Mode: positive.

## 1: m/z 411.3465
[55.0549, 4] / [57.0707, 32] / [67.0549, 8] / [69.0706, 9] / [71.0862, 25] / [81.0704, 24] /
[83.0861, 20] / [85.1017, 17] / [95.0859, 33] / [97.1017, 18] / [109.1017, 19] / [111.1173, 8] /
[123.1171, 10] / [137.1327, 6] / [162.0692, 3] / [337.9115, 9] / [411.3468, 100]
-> Fragments: 95.0859 C7H11+, 81.0704 C6H9+, 71.0862 C5H11+, 57.0707 C4H9+. Likely formula C25H48O5 ([M+H-H2O]+, ion C25H47O4+). Class: Glycerolipids. (p = 0.93). Elutes at 0.8 min.

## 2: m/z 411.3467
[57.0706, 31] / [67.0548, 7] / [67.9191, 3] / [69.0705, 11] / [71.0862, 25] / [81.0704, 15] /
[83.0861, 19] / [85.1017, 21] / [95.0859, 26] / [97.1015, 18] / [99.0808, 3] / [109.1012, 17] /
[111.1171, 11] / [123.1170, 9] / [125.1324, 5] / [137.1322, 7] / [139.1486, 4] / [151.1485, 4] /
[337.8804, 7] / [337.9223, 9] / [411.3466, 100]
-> Likely formula C25H48O5 ([M+H-H2O]+, ion C25H47O4+). (p = 0.93). Elutes at 0.7 min.

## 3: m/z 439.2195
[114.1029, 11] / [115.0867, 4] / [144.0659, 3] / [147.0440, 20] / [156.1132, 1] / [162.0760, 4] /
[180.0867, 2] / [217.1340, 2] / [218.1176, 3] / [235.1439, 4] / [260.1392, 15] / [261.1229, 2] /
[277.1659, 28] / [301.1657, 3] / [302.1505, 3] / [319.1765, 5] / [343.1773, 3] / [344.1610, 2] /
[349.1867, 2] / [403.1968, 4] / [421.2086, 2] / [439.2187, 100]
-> Main product ions: 260.1392 C14H18N3O2+, 147.0440 C9H7O2+, 114.1029 C5H12N3+. Likely formula C20H30N4O7 ([M+H]+, ion C20H31N4O7+). Class: Cinnamic acids and derivatives. (p = 0.96). Elutes at 1.9 min.
Candidates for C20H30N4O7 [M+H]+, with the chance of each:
N=C(NCCCCNC(=O)C=Cc1ccc(O)cc1)NC1OC(CO)C(O)C(O)C1O (in silico): 15%
not listed: 85%

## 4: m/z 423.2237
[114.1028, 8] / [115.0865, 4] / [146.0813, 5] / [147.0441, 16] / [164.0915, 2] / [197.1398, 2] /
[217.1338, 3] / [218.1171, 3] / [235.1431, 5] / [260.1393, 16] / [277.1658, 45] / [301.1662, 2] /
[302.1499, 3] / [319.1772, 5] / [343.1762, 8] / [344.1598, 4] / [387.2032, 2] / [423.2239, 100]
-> Assigned ions: 343.1762 C18H23N4O3+, 260.1393 C14H18N3O2+, 147.0441 C9H7O2+, 114.1028 C5H12N3+. Likely formula C20H30N4O6 ([M+H]+, ion C20H31N4O6+). Class: Cinnamic acids and derivatives. (p = 0.93). Elutes at 2.0 min.

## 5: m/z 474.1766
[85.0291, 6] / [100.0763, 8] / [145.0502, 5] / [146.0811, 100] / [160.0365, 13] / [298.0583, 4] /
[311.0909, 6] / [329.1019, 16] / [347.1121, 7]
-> Main product ions: 329.1019 C18H17O6+, 146.0811 C6H12NO3+. Tentative composition C24H28NO9+. (p = 0.63). Elutes at 1.9 min.

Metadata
Organism: Albizia julibrissin
Acquired on: Orbitrap Fusion
Run details: setting: botanical garden, adult live plants; material: leaf
Project: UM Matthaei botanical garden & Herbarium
